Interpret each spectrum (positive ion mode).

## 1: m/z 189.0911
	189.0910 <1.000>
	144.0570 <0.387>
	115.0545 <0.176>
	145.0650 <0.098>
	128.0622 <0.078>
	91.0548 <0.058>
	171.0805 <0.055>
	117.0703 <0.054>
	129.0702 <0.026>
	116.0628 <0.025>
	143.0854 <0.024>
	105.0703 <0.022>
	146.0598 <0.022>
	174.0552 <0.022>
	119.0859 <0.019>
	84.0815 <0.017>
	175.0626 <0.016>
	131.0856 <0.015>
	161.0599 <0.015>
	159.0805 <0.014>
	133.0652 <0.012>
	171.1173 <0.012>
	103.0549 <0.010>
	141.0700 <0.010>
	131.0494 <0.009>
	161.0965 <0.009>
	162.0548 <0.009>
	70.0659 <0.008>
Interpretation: Ion formula C12H13O2+; adduct and structure open. (p = 0.99). Energy setting: 27.5.
Fragment ions: 189.0910 C12H13O2+ precursor; 171.0805 C12H11O+ loss of H2O; 145.0650 C10H9O+ loss of C2H4O; 144.0570 C10H8O+•; 143.0854 C11H11+ loss of CH2O2; 129.0702 C10H9+ loss of C2H4O2; 128.0622 C10H8+•; 119.0859 C9H11+ loss of C3H2O2; 117.0703 C9H9+ loss of C3H4O2; 115.0545 C9H7+ loss of C3H6O2; 105.0703 C8H9+ loss of C4H4O2; 91.0548 C7H7+ loss of C5H6O2

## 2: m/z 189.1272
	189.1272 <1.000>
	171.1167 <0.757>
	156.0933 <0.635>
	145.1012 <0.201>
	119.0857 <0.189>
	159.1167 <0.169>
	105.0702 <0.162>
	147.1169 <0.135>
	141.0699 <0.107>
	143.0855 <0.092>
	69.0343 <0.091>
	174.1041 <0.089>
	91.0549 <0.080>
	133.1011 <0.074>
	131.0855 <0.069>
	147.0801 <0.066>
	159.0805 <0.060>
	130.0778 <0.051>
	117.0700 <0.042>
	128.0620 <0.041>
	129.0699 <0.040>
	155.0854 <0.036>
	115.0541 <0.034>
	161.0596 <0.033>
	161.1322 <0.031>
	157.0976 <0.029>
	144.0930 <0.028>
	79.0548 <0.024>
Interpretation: Ion formula C13H17O+; adduct and structure open. (p = 1.00). Energy setting: 27.5.
Fragment ions: 189.1272 C13H17O+ precursor; 174.1041 C12H14O+•; 171.1167 C13H15+ loss of H2O; 161.1322 C12H17+ loss of CO; 159.1167 C12H15+ loss of CH2O; 159.0805 C11H11O+ loss of C2H6; 156.0933 C12H12+•; 155.0854 C12H11+ loss of CH6O; 147.1169 C11H15+ loss of C2H2O; 147.0801 C10H11O+ loss of C3H6; 145.1012 C11H13+ loss of C2H4O; 143.0855 C11H11+ loss of C2H6O; 141.0699 C11H9+ loss of C2H8O; 133.1011 C10H13+ loss of C3H4O; 131.0855 C10H11+ loss of C3H6O; 129.0699 C10H9+ loss of C3H8O; 119.0857 C9H11+ loss of C4H6O; 117.0700 C9H9+ loss of C4H8O; 115.0541 C9H7+ loss of C4H10O; 105.0702 C8H9+ loss of C5H8O; 91.0549 C7H7+ loss of C6H10O; 69.0343 C4H5O+

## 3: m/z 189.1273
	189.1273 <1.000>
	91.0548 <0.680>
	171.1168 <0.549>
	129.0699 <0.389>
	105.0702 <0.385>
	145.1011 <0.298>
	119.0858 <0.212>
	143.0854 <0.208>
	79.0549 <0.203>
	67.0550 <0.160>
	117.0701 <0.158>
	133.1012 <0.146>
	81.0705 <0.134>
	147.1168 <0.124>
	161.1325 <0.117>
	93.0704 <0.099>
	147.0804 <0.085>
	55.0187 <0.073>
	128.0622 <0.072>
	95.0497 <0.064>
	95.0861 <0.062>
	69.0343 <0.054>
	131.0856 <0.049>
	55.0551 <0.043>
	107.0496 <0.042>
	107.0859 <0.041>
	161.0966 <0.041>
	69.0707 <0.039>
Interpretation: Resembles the [M+H-2H2O]+ spectrum of Dihydrojasmonic Acid (CCCCCC1C(=O)CCC1CC(=O)O, m/z 177.1274); the precursor differs by +C. That gives C13H17O+. The link is tentative. Energy setting: 27.5.
Fragment ions: 189.1273 C13H17O+ precursor; 171.1168 C13H15+ loss of H2O; 161.1325 C12H17+ loss of CO; 161.0966 C11H13O+ loss of C2H4; 147.1168 C11H15+ loss of C2H2O; 147.0804 C10H11O+ loss of C3H6; 145.1011 C11H13+ loss of C2H4O; 143.0854 C11H11+ loss of C2H6O; 133.1012 C10H13+ loss of C3H4O; 131.0856 C10H11+ loss of C3H6O; 129.0699 C10H9+ loss of C3H8O; 119.0858 C9H11+ loss of C4H6O; 117.0701 C9H9+ loss of C4H8O; 107.0859 C8H11+ loss of C5H6O; 107.0496 C7H7O+ loss of C6H10; 105.0702 C8H9+ loss of C5H8O; 95.0861 C7H11+ loss of C6H6O; 95.0497 C6H7O+ loss of C7H10; 93.0704 C7H9+ loss of C6H8O; 91.0548 C7H7+ loss of C6H10O; 81.0705 C6H9+; 79.0549 C6H7+; 69.0707 C5H9+; 69.0343 C4H5O+; 67.0550 C5H7+; 55.0551 C4H7+; 55.0187 C3H3O+

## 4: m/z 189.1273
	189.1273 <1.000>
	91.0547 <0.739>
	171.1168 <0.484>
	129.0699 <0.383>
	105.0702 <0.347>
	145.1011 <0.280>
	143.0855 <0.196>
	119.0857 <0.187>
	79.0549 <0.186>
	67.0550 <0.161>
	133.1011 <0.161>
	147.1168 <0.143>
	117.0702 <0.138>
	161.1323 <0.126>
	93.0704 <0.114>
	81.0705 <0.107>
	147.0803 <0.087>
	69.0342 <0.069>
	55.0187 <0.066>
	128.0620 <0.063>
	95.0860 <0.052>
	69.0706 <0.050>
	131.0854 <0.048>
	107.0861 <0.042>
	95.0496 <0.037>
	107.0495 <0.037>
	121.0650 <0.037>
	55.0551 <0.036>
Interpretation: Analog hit: Dihydrojasmonic Acid | CCCCCC1C(=O)CCC1CC(=O)O | [M+H-2H2O]+ | delta +12.0000 | +C. That gives C13H17O+. The formula is firmer than the structure. Energy setting: 27.5.
Fragment ions: 189.1273 C13H17O+ precursor; 171.1168 C13H15+ loss of H2O; 161.1323 C12H17+ loss of CO; 147.1168 C11H15+ loss of C2H2O; 147.0803 C10H11O+ loss of C3H6; 145.1011 C11H13+ loss of C2H4O; 143.0855 C11H11+ loss of C2H6O; 133.1011 C10H13+ loss of C3H4O; 131.0854 C10H11+ loss of C3H6O; 129.0699 C10H9+ loss of C3H8O; 121.0650 C8H9O+ loss of C5H8; 119.0857 C9H11+ loss of C4H6O; 117.0702 C9H9+ loss of C4H8O; 107.0861 C8H11+ loss of C5H6O; 107.0495 C7H7O+ loss of C6H10; 105.0702 C8H9+ loss of C5H8O; 95.0860 C7H11+ loss of C6H6O; 95.0496 C6H7O+ loss of C7H10; 93.0704 C7H9+ loss of C6H8O; 91.0547 C7H7+ loss of C6H10O; 81.0705 C6H9+; 79.0549 C6H7+; 69.0706 C5H9+; 69.0342 C4H5O+; 67.0550 C5H7+; 55.0551 C4H7+; 55.0187 C3H3O+

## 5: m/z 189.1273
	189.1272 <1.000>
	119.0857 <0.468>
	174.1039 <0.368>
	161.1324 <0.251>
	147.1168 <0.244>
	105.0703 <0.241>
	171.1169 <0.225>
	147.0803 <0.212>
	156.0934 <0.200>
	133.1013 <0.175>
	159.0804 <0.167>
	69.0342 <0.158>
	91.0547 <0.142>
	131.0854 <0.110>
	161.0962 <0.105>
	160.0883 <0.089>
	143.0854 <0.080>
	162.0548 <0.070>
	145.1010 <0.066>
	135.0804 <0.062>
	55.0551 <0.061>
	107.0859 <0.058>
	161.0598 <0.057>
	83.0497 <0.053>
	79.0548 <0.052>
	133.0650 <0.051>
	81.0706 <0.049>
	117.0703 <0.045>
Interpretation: Ion formula C13H17O+; adduct and structure open. (p = 1.00). Energy setting: 27.5.
Fragment ions: 189.1272 C13H17O+ precursor; 174.1039 C12H14O+•; 171.1169 C13H15+ loss of H2O; 161.1324 C12H17+ loss of CO; 161.0962 C11H13O+ loss of C2H4; 160.0883 C11H12O+•; 159.0804 C11H11O+ loss of C2H6; 156.0934 C12H12+•; 147.1168 C11H15+ loss of C2H2O; 147.0803 C10H11O+ loss of C3H6; 145.1010 C11H13+ loss of C2H4O; 143.0854 C11H11+ loss of C2H6O; 135.0804 C9H11O+ loss of C4H6; 133.1013 C10H13+ loss of C3H4O; 133.0650 C9H9O+ loss of C4H8; 131.0854 C10H11+ loss of C3H6O; 119.0857 C9H11+ loss of C4H6O; 117.0703 C9H9+ loss of C4H8O; 107.0859 C8H11+ loss of C5H6O; 105.0703 C8H9+ loss of C5H8O; 91.0547 C7H7+ loss of C6H10O; 83.0497 C5H7O+; 81.0706 C6H9+; 79.0548 C6H7+; 69.0342 C4H5O+; 55.0551 C4H7+

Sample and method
Study organism: Cucurbita moschata
MS platform: Q Exactive
Dataset: Reference metabolome of Cucurbita moschata, several tissues, redundant spectra removed
